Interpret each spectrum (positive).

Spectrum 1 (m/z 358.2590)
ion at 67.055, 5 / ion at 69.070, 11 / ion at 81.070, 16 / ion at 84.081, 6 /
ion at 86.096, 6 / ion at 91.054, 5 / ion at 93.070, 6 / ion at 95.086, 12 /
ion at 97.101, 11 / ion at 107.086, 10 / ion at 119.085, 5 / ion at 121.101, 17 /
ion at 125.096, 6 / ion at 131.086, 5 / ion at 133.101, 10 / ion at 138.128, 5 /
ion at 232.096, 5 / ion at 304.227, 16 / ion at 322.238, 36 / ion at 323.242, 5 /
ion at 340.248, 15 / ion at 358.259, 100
C19H36NO5+; most likely C19H35NO5 as [M+H]+. No structure assigned. (p = 0.71). tR 3.8 min.
Peak formulas, by exact mass: 358.259 = precursor | 340.248 = C19H34NO4+ (H2O lost) | 322.238 = C19H32NO3+ (2 H2O lost) | 304.227 = C19H30NO2+ (3 H2O lost) | 138.128 = C9H16N+ | 133.101 = C10H13+ | 131.086 = C10H11+ | 125.096 = C8H13O+ | 121.101 = C9H13+ | 119.085 = C9H11+ | 107.086 = C8H11+ | 97.101 = C7H13+ | 95.086 = C7H11+ | 93.070 = C7H9+ | 91.054 = C7H7+ | 86.096 = C5H12N+ | 84.081 = C5H10N+ | 81.070 = C6H9+ | 69.070 = C5H9+ | 67.055 = C5H7+

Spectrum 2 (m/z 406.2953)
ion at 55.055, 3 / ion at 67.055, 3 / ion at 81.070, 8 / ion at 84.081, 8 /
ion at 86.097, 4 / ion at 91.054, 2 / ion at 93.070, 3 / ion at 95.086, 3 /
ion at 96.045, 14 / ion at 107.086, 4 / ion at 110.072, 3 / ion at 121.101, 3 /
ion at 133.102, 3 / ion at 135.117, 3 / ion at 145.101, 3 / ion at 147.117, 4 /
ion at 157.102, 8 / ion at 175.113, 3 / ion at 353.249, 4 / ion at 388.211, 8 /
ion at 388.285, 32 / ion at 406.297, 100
Ion formula C24H40NO4+; adduct and structure open. (p = 0.97). tR 3.9 min.
Peak formulas, by exact mass: 406.297 = precursor | 388.285 = C24H38NO3+ (H2O lost) | 353.249 = C24H33O2+ (2 H2O + NH3 lost) | 157.102 = C12H13+ | 147.117 = C11H15+ | 145.101 = C11H13+ | 135.117 = C10H15+ | 133.102 = C10H13+ | 121.101 = C9H13+ | 107.086 = C8H11+ | 96.045 = C5H6NO+ | 95.086 = C7H11+ | 93.070 = C7H9+ | 91.054 = C7H7+ | 86.097 = C5H12N+ | 84.081 = C5H10N+ | 81.070 = C6H9+ | 67.055 = C5H7+ | 55.055 = C4H7+

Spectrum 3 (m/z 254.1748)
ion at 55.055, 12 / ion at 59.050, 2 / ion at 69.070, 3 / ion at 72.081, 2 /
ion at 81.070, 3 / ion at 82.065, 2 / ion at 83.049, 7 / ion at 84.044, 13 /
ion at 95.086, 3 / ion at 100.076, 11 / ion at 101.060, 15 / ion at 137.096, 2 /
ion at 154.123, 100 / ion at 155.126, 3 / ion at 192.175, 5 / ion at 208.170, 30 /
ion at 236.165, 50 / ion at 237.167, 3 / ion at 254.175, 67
C14H24NO3+; most likely C14H23NO3 as [M+H]+. No structure assigned. (p = 0.82). tR 3.8 min.
Peak formulas, by exact mass: 254.175 = precursor | 236.165 = C14H22NO2+ (H2O lost) | 208.170 = C13H22NO+ (CH2O2 lost) | 192.175 = C13H22N+ (CH2O3 lost) | 154.123 = C9H16NO+ (C5H8O2 lost) | 101.060 = C5H9O2+ (C9H15NO lost) | 100.076 = C5H10NO+ (C9H14O2 lost) | 84.044 = C4H6NO+ (C10H18O2 lost) | 83.049 = C5H7O+ (C9H17NO2 lost) | 55.055 = C4H7+ (C10H17NO3 lost)

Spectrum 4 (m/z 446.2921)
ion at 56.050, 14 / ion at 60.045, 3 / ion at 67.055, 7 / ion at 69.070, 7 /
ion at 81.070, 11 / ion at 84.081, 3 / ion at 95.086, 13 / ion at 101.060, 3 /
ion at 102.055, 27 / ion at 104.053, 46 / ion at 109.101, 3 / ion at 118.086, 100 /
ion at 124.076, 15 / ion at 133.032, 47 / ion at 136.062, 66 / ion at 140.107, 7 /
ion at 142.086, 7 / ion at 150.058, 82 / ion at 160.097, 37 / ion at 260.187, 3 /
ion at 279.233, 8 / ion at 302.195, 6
C23H44NO5S+; most likely C23H43NO5S as [M+H]+. No structure assigned. Class: Carboxylic acids and derivatives. (p = 0.91). tR 4.0 min.
Peak formulas, by exact mass: 302.195 = C15H28NO5+ (C8H16S lost) | 279.233 = C18H31O2+ (C5H13NO3S lost) | 160.097 = C7H14NO3+ | 150.058 = C5H12NO2S+ | 142.086 = C7H12NO2+ | 140.107 = C8H14NO+ | 133.032 = C5H9O2S+ | 124.076 = C7H10NO+ | 118.086 = C5H12NO2+ | 104.053 = C4H10NS+ | 102.055 = C4H8NO2+ | 95.086 = C7H11+ | 81.070 = C6H9+ | 69.070 = C5H9+ | 67.055 = C5H7+ | 56.050 = C3H6N+

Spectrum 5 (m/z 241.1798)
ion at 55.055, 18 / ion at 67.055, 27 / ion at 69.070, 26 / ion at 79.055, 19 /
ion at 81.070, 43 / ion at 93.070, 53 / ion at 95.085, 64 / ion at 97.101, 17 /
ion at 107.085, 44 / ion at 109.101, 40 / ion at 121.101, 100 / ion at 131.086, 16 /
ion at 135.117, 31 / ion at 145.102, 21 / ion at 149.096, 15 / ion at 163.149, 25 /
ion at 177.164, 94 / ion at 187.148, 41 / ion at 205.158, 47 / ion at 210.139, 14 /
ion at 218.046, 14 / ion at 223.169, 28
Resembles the [M+H]+ spectrum of 2-(7-hydroxy-6-methyloctyl)-2H-furan-5-one (CC(O)C(C)CCCCCC1C=CC(=O)O1, m/z 227.1642); the precursor differs by +CH2. So [M+H]+ of C14H24O3. The formula is firmer than the structure. tR 3.6 min.
Peak formulas, by exact mass: 223.169 = C14H23O2+ (H2O lost) | 205.158 = C14H21O+ (2 H2O lost) | 187.148 = C14H19+ (3 H2O lost) | 177.164 = C13H21+ (CH2O2 + H2O lost) | 163.149 = C12H19+ (C2H6O3 lost) | 145.102 = C11H13+ (C3H12O3 lost) | 135.117 = C10H15+ (C4H10O3 lost) | 131.086 = C10H11+ (C4H14O3 lost) | 121.101 = C9H13+ (C5H12O3 lost) | 109.101 = C8H13+ (C6H12O3 lost) | 107.085 = C8H11+ (C6H14O3 lost) | 97.101 = C7H13+ (C7H12O3 lost) | 95.085 = C7H11+ (C7H14O3 lost) | 93.070 = C7H9+ (C7H16O3 lost) | 81.070 = C6H9+ (C8H16O3 lost) | 79.055 = C6H7+ (C8H18O3 lost) | 69.070 = C5H9+ (C9H16O3 lost) | 67.055 = C5H7+ (C9H18O3 lost) | 55.055 = C4H7+ (C10H18O3 lost)

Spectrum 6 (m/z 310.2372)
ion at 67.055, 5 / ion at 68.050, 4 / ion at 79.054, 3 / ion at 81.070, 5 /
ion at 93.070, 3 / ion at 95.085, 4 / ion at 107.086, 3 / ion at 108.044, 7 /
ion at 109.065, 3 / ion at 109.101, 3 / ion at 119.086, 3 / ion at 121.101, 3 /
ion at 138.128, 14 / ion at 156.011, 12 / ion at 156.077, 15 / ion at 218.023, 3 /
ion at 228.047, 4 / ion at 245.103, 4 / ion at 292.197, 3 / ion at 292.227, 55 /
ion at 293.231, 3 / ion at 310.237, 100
Tentative composition C18H32NO3+. This ion alone may not settle the call. (p = 0.73). tR 3.8 min.
Peak formulas, by exact mass: 310.237 = precursor | 292.227 = C18H30NO2+ (H2O lost) | 138.128 = C9H16N+ (C9H16O3 lost) | 121.101 = C9H13+ (C9H19NO3 lost) | 119.086 = C9H11+ (C9H21NO3 lost) | 109.101 = C8H13+ | 109.065 = C7H9O+ | 108.044 = C6H6NO+ | 107.086 = C8H11+ | 95.085 = C7H11+ | 93.070 = C7H9+ | 81.070 = C6H9+ | 79.054 = C6H7+ | 68.050 = C4H6N+ | 67.055 = C5H7+

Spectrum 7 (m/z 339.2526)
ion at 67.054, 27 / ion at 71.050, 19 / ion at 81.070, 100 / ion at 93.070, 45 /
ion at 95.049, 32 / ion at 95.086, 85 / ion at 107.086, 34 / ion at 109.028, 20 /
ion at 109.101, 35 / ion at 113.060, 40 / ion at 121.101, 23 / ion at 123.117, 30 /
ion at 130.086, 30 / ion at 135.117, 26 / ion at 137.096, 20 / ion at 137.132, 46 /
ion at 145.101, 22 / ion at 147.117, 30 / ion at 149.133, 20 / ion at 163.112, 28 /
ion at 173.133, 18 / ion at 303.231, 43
Ion formula C20H35O4+; adduct and structure open. (p = 1.00). tR 3.9 min.
Peak formulas, by exact mass: 303.231 = C20H31O2+ (2 H2O lost) | 173.133 = C13H17+ (C7H18O4 lost) | 163.112 = C11H15O+ (C9H20O3 lost) | 149.133 = C11H17+ (C9H18O4 lost) | 147.117 = C11H15+ (C9H20O4 lost) | 145.101 = C11H13+ (C9H22O4 lost) | 137.132 = C10H17+ | 137.096 = C9H13O+ | 135.117 = C10H15+ | 123.117 = C9H15+ | 121.101 = C9H13+ | 113.060 = C6H9O2+ | 109.101 = C8H13+ | 109.028 = C6H5O2+ | 107.086 = C8H11+ | 95.086 = C7H11+ | 95.049 = C6H7O+ | 93.070 = C7H9+ | 81.070 = C6H9+ | 71.050 = C4H7O+ | 67.054 = C5H7+

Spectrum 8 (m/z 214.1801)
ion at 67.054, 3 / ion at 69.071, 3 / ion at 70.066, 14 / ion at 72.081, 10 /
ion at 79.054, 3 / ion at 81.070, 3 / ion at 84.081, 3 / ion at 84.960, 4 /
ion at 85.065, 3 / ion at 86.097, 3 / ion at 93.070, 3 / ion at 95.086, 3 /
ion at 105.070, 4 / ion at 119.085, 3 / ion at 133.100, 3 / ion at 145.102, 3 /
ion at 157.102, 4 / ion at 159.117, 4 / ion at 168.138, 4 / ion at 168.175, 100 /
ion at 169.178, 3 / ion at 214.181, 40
C12H24NO2+; most likely C12H23NO2 as [M+H]+. No structure assigned. (p = 0.96). tR 3.8 min.
Peak formulas, by exact mass: 214.181 = precursor | 168.175 = C11H22N+ (CH2O2 lost) | 168.138 = C10H18NO+ (C2H6O lost) | 72.081 = C4H10N+ (C8H14O2 lost) | 70.066 = C4H8N+ (C8H16O2 lost)
Chance of each structure for C12H23NO2 [M+H]+: 1-heptylpyrrolidine-2-carboxylic acid, CCCCCCCN1CCCC1C(=O)O, p=0.10 | none of these, p=0.90

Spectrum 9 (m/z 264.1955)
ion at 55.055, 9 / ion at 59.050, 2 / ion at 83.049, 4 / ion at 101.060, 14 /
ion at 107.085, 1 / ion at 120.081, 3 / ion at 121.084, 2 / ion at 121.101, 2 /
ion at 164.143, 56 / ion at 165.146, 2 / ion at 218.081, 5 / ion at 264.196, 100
Ion formula C16H26NO2+; adduct and structure open. (p = 0.99). tR 3.6 min.
Peak formulas, by exact mass: 264.196 = precursor | 164.143 = C11H18N+ (C5H8O2 lost) | 120.081 = C8H10N+ (C8H16O2 lost) | 101.060 = C5H9O2+ (C11H17N lost) | 83.049 = C5H7O+ (C11H19NO lost) | 55.055 = C4H7+

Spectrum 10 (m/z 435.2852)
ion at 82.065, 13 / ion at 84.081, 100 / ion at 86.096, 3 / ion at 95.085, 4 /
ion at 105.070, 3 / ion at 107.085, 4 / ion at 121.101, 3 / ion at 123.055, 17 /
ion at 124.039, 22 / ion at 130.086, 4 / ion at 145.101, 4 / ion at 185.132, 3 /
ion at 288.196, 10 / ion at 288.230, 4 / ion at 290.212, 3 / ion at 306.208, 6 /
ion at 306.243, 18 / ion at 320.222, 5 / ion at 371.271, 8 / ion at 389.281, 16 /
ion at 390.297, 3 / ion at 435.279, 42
Ion formula C24H39N2O5+; adduct and structure open. (p = 0.97). tR 3.8 min.
Peak formulas, by exact mass: 389.281 = C23H37N2O3+ (CH2O2 lost) | 320.222 = C19H30NO3+ (C5H9NO2 lost) | 306.243 = C19H32NO2+ (C5H7NO3 lost) | 306.208 = C18H28NO3+ (C6H11NO2 lost) | 288.196 = C18H26NO2+ (C6H13NO3 lost) | 130.086 = C6H12NO2+ | 124.039 = C6H6NO2+ | 123.055 = C6H7N2O+ | 84.081 = C5H10N+ | 82.065 = C5H8N+

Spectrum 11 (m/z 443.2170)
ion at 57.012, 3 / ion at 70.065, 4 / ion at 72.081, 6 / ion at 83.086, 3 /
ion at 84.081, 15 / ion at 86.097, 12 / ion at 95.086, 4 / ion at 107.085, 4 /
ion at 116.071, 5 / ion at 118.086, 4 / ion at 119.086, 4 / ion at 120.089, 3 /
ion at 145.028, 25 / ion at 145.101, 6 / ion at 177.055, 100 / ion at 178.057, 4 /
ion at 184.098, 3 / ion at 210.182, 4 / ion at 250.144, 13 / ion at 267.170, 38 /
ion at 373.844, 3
Ion formula C24H31N2O6+; adduct and structure open. (p = 0.98). tR 3.6 min.
Peak formulas, by exact mass: 267.170 = C14H23N2O3+ (C10H8O3 lost) | 250.144 = C14H20NO3+ (C10H11NO3 lost) | 177.055 = C10H9O3+ | 145.101 = C11H13+ | 145.028 = C9H5O2+ | 118.086 = C5H12NO2+ | 116.071 = C5H10NO2+ | 86.097 = C5H12N+ | 84.081 = C5H10N+ | 72.081 = C4H10N+

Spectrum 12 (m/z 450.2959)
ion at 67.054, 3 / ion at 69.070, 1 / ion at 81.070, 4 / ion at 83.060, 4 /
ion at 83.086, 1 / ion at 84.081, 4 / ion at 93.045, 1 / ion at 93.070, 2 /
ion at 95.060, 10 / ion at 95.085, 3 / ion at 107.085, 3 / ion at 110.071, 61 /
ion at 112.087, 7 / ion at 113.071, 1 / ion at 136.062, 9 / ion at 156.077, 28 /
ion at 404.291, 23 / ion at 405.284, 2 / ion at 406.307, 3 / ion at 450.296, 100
Tentative composition C24H40N3O5+. (p = 0.58). tR 3.9 min.
Peak formulas, by exact mass: 450.296 = precursor | 406.307 = C23H40N3O3+ (CO2 lost) | 404.291 = C23H38N3O3+ (CH2O2 lost) | 156.077 = C6H10N3O2+ | 112.087 = C5H10N3+ | 110.071 = C5H8N3+ | 107.085 = C8H11+ | 95.085 = C7H11+ | 95.060 = C5H7N2+ | 84.081 = C5H10N+ | 83.060 = C4H7N2+ | 81.070 = C6H9+ | 67.054 = C5H7+

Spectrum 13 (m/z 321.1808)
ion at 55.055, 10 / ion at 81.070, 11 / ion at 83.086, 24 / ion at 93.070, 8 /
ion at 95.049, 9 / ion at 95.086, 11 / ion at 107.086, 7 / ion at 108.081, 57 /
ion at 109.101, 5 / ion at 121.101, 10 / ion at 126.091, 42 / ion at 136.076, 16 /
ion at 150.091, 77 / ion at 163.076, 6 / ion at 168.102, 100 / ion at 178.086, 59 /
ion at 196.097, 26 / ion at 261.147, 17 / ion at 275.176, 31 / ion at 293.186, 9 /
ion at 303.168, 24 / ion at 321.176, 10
C17H25N2O4+; most likely C17H24N2O4 as [M+H]+. No structure assigned. (p = 0.89). tR 3.7 min.
Peak formulas, by exact mass: 293.186 = C16H25N2O3+ (CO lost) | 275.176 = C16H23N2O2+ (CH2O2 lost) | 196.097 = C10H14NO3+ (C7H11NO lost) | 178.086 = C10H12NO2+ (C7H13NO2 lost) | 168.102 = C9H14NO2+ (C8H11NO2 lost) | 163.076 = C10H11O2+ (C7H14N2O2 lost) | 150.091 = C9H12NO+ (C8H13NO3 lost) | 136.076 = C8H10NO+ (C9H15NO3 lost) | 126.091 = C7H12NO+ (C10H13NO3 lost) | 121.101 = C9H13+ | 109.101 = C8H13+ | 108.081 = C7H10N+ | 107.086 = C8H11+ | 95.086 = C7H11+ | 95.049 = C6H7O+ | 93.070 = C7H9+ | 83.086 = C6H11+ | 81.070 = C6H9+ | 55.055 = C4H7+

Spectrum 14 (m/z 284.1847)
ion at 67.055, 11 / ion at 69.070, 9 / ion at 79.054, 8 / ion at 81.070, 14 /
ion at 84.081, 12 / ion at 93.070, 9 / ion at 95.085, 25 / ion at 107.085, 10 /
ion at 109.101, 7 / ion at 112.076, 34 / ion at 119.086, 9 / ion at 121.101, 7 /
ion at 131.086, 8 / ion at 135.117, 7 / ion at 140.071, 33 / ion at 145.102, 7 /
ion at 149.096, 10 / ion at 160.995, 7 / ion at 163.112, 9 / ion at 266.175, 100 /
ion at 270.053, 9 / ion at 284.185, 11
Ion formula C15H26NO4+; adduct and structure open. (p = 1.00). tR 3.7 min.
Peak formulas, by exact mass: 284.185 = precursor | 266.175 = C15H24NO3+ (H2O lost) | 163.112 = C11H15O+ (C4H11NO3 lost) | 149.096 = C10H13O+ (C5H13NO3 lost) | 145.102 = C11H13+ (C4H13NO4 lost) | 140.071 = C7H10NO2+ (C8H16O2 lost) | 135.117 = C10H15+ (C5H11NO4 lost) | 131.086 = C10H11+ (C5H15NO4 lost) | 121.101 = C9H13+ (C6H13NO4 lost) | 119.086 = C9H11+ (C6H15NO4 lost) | 112.076 = C6H10NO+ (C9H16O3 lost) | 109.101 = C8H13+ (C7H13NO4 lost) | 107.085 = C8H11+ (C7H15NO4 lost) | 95.085 = C7H11+ (C8H15NO4 lost) | 93.070 = C7H9+ (C8H17NO4 lost) | 84.081 = C5H10N+ | 81.070 = C6H9+ | 79.054 = C6H7+ | 69.070 = C5H9+ | 67.055 = C5H7+

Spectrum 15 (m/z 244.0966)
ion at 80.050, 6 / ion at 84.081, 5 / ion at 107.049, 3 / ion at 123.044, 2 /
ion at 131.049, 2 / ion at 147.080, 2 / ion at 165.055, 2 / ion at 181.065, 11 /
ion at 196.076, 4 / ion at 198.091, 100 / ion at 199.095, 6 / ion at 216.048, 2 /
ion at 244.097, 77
C14H14NO3+; most likely C14H13NO3 as [M+H]+. No structure assigned. (p = 0.83). tR 3.7 min.
Peak formulas, by exact mass: 244.097 = precursor | 198.091 = C13H12NO+ (CH2O2 lost) | 196.076 = C13H10NO+ (CH4O2 lost) | 181.065 = C13H9O+ (CH5NO2 lost) | 80.050 = C5H6N+ (C9H8O3 lost)

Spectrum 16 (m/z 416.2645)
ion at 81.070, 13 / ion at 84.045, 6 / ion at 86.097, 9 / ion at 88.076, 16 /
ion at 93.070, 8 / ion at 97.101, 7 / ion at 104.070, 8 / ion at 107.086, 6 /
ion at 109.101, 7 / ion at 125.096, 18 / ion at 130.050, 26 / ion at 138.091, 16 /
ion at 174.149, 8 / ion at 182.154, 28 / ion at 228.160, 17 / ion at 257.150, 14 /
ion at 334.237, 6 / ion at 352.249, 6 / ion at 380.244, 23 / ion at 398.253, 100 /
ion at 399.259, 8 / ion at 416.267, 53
Tentative composition C21H38NO7+. (p = 0.50). tR 3.9 min.
Peak formulas, by exact mass: 416.267 = precursor | 398.253 = C21H36NO6+ (H2O lost) | 380.244 = C21H34NO5+ (2 H2O lost) | 352.249 = C20H34NO4+ (CH2O2 + H2O lost) | 334.237 = C20H32NO3+ (CH6O4 lost) | 228.160 = C12H22NO3+ (C9H16O4 lost) | 182.154 = C11H20NO+ | 174.149 = C9H20NO2+ | 138.091 = C8H12NO+ | 130.050 = C5H8NO3+ | 125.096 = C8H13O+ | 109.101 = C8H13+ | 107.086 = C8H11+ | 104.070 = C4H10NO2+ | 97.101 = C7H13+ | 93.070 = C7H9+ | 88.076 = C4H10NO+ | 86.097 = C5H12N+ | 84.045 = C4H6NO+ | 81.070 = C6H9+

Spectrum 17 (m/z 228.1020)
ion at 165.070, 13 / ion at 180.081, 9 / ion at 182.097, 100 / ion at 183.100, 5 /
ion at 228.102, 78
Ion formula C14H14NO2+; adduct and structure open. (p = 1.00). tR 4.0 min.
Peak formulas, by exact mass: 228.102 = precursor | 182.097 = C13H12N+ (CH2O2 lost) | 180.081 = C13H10N+ (CH4O2 lost) | 165.070 = C13H9+ (CH5NO2 lost)

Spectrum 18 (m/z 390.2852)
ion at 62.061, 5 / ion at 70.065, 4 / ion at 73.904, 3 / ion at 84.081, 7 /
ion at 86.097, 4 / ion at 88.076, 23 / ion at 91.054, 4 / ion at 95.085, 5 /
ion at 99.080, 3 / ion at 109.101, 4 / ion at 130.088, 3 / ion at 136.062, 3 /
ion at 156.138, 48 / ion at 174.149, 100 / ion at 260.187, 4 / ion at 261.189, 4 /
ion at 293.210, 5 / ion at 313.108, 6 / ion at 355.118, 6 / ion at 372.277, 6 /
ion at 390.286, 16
Tentative composition C20H40NO6+. This ion alone may not settle the call. (p = 0.69). tR 3.6 min.
Peak formulas, by exact mass: 390.286 = precursor | 293.210 = C18H29O3+ (C2H11NO3 lost) | 174.149 = C9H20NO2+ | 156.138 = C9H18NO+ | 109.101 = C8H13+ | 95.085 = C7H11+

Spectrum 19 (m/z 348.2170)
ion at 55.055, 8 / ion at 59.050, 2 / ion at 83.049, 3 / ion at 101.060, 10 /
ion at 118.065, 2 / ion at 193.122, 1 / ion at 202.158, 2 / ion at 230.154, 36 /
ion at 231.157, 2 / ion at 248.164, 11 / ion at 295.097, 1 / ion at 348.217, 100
Tentative composition C20H30NO4+. (p = 0.89). tR 3.5 min.
Peak formulas, by exact mass: 348.217 = precursor | 248.164 = C15H22NO2+ (C5H8O2 lost) | 230.154 = C15H20NO+ (C5H10O3 lost) | 202.158 = C14H20N+ (C6H10O4 lost) | 118.065 = C8H8N+ | 101.060 = C5H9O2+ | 83.049 = C5H7O+ | 59.050 = C3H7O+ | 55.055 = C4H7+

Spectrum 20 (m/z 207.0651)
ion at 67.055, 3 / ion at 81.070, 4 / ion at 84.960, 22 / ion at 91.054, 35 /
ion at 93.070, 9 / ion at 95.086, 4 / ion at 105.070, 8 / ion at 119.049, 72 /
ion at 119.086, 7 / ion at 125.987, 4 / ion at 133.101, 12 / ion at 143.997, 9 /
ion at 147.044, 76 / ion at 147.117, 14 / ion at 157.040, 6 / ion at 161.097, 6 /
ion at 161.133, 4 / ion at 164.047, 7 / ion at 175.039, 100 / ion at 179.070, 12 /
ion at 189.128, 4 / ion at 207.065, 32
Ion formula C11H11O4+; adduct and structure open. Class: Cinnamic acids and derivatives. (p = 1.00). tR 4.0 min.
Peak formulas, by exact mass: 207.065 = precursor | 179.070 = C10H11O3+ (CO lost) | 175.039 = C10H7O3+ (CH4O lost) | 147.044 = C9H7O2+ (C2H4O2 lost) | 119.086 = C9H11+ (C2O4 lost) | 119.049 = C8H7O+ (C3H4O3 lost) | 105.070 = C8H9+ (C3H2O4 lost) | 93.070 = C7H9+ (C4H2O4 lost) | 91.054 = C7H7+ (C4H4O4 lost)

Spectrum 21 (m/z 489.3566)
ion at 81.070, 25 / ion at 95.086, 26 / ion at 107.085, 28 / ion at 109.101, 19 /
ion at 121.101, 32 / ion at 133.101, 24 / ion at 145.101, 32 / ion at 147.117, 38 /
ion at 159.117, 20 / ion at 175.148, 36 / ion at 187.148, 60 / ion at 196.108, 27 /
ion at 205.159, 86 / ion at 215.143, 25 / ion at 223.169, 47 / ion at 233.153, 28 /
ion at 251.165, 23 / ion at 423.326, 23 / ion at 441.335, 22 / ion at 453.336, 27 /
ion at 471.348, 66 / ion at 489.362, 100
Not annotated. tR 3.7 min.

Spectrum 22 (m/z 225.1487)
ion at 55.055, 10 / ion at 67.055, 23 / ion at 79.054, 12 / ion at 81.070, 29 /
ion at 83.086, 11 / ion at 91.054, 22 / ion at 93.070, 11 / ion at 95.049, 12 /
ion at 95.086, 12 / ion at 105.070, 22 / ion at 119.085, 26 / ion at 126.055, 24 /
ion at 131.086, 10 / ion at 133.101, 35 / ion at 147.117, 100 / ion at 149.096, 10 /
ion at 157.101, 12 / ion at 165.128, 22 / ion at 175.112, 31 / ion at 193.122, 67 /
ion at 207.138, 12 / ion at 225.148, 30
C13H21O3+; most likely C13H20O3 as [M+H]+. No structure assigned. (p = 0.74). tR 4.0 min.
Peak formulas, by exact mass: 225.148 = precursor | 207.138 = C13H19O2+ (H2O lost) | 193.122 = C12H17O2+ (CH4O lost) | 175.112 = C12H15O+ (CH6O2 lost) | 165.128 = C11H17O+ (C2H4O2 lost) | 157.101 = C12H13+ (CH8O3 lost) | 149.096 = C10H13O+ (C3H8O2 lost) | 147.117 = C11H15+ (C2H6O3 lost) | 133.101 = C10H13+ (C3H8O3 lost) | 131.086 = C10H11+ (C3H10O3 lost) | 119.085 = C9H11+ (C4H10O3 lost) | 105.070 = C8H9+ (C5H12O3 lost) | 95.086 = C7H11+ (C6H10O3 lost) | 95.049 = C6H7O+ (C7H14O2 lost) | 93.070 = C7H9+ (C6H12O3 lost) | 91.054 = C7H7+ (C6H14O3 lost) | 83.086 = C6H11+ (C7H10O3 lost) | 81.070 = C6H9+ (C7H12O3 lost) | 79.054 = C6H7+ (C7H14O3 lost) | 67.055 = C5H7+ (C8H14O3 lost) | 55.055 = C4H7+ (C9H14O3 lost)
Chance of each structure for C13H20O3 [M+H]+: Methyl jasmonate, CCC=CCC1C(=O)CCC1CC(=O)OC, p=0.07 | methyl 7-(5-oxocyclopenten-1-yl)heptanoate, COC(=O)CCCCCCC1=CCCC1=O, p=0.07 | none of these, p=0.86

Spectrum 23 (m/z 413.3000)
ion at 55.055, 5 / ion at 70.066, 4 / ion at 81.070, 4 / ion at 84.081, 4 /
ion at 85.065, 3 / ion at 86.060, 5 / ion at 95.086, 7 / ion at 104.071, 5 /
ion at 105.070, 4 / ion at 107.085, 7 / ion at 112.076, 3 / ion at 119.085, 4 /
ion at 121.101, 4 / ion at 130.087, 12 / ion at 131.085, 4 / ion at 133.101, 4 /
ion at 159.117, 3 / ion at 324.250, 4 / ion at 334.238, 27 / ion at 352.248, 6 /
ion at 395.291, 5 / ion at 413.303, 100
Tentative composition C22H41N2O5+. (p = 0.53). tR 3.9 min.
Peak formulas, by exact mass: 413.303 = precursor | 395.291 = C22H39N2O4+ (H2O lost) | 352.248 = C20H34NO4+ (C2H7NO lost) | 334.238 = C20H32NO3+ (C2H9NO2 lost) | 159.117 = C12H15+ | 133.101 = C10H13+ | 131.085 = C10H11+ | 130.087 = C6H12NO2+ | 121.101 = C9H13+ | 119.085 = C9H11+ | 112.076 = C6H10NO+ | 107.085 = C8H11+ | 105.070 = C8H9+ | 104.071 = C4H10NO2+ | 95.086 = C7H11+ | 86.060 = C4H8NO+ | 85.065 = C5H9O+ | 84.081 = C5H10N+ | 81.070 = C6H9+ | 70.066 = C4H8N+ | 55.055 = C4H7+

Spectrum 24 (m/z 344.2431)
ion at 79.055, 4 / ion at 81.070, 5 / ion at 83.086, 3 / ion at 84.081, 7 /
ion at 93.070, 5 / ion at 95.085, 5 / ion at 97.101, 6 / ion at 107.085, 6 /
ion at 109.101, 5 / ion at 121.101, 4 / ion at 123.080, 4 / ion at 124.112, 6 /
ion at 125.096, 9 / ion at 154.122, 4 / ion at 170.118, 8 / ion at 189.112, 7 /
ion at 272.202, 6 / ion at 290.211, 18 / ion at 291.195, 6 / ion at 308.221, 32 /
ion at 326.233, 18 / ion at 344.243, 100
Ion formula C18H34NO5+; adduct and structure open. (p = 0.99). tR 3.5 min.
Peak formulas, by exact mass: 344.243 = precursor | 326.233 = C18H32NO4+ (H2O lost) | 308.221 = C18H30NO3+ (2 H2O lost) | 291.195 = C18H27O3+ (2 H2O + NH3 lost) | 290.211 = C18H28NO2+ (3 H2O lost) | 272.202 = C18H26NO+ (H8O4 lost) | 189.112 = C9H17O4+ (C9H17NO lost) | 170.118 = C9H16NO2+ (C9H18O3 lost) | 154.122 = C9H16NO+ (C9H18O4 lost) | 125.096 = C8H13O+ | 124.112 = C8H14N+ | 123.080 = C8H11O+ | 121.101 = C9H13+ | 109.101 = C8H13+ | 107.085 = C8H11+ | 97.101 = C7H13+ | 95.085 = C7H11+ | 93.070 = C7H9+ | 84.081 = C5H10N+ | 83.086 = C6H11+ | 81.070 = C6H9+ | 79.055 = C6H7+

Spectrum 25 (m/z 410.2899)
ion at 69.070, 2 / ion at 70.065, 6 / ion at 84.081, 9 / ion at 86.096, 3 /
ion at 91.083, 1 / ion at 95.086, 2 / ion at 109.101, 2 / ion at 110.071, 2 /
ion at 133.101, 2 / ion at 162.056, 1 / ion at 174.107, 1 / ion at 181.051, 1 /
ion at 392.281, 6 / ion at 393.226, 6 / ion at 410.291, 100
Tentative composition C23H40NO5+. (p = 0.89). tR 3.5 min.
Peak formulas, by exact mass: 410.291 = precursor | 392.281 = C23H38NO4+ (H2O lost) | 162.056 = C9H8NO2+ | 133.101 = C10H13+ | 109.101 = C8H13+ | 95.086 = C7H11+ | 86.096 = C5H12N+ | 84.081 = C5H10N+ | 70.065 = C4H8N+ | 69.070 = C5H9+
Chance of each structure for C23H39NO5 [M+H]+: COCC1OCC2(C)C(CCC3(C)C(CC(=O)N4CCCCC4)C(O)CCC23)O1, p=0.29 | none of these, p=0.71

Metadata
Species: Mus musculus
Acquired on: Q Exactive
Sample: latitude and longitude as deposited: 42.06 N, 87.67 W; extract: methanol-water (1:1); time: necropsy; treatment: MV; method: C18 reverse phase, positive mode, Q Exactive; sleep: sleep deprivation; material: stool; strain: C57BL/6N
Data set: ONR Primary - Stool
Keywords: sleep, GNPS, ONR, Stool, Metabolomics
MassIVE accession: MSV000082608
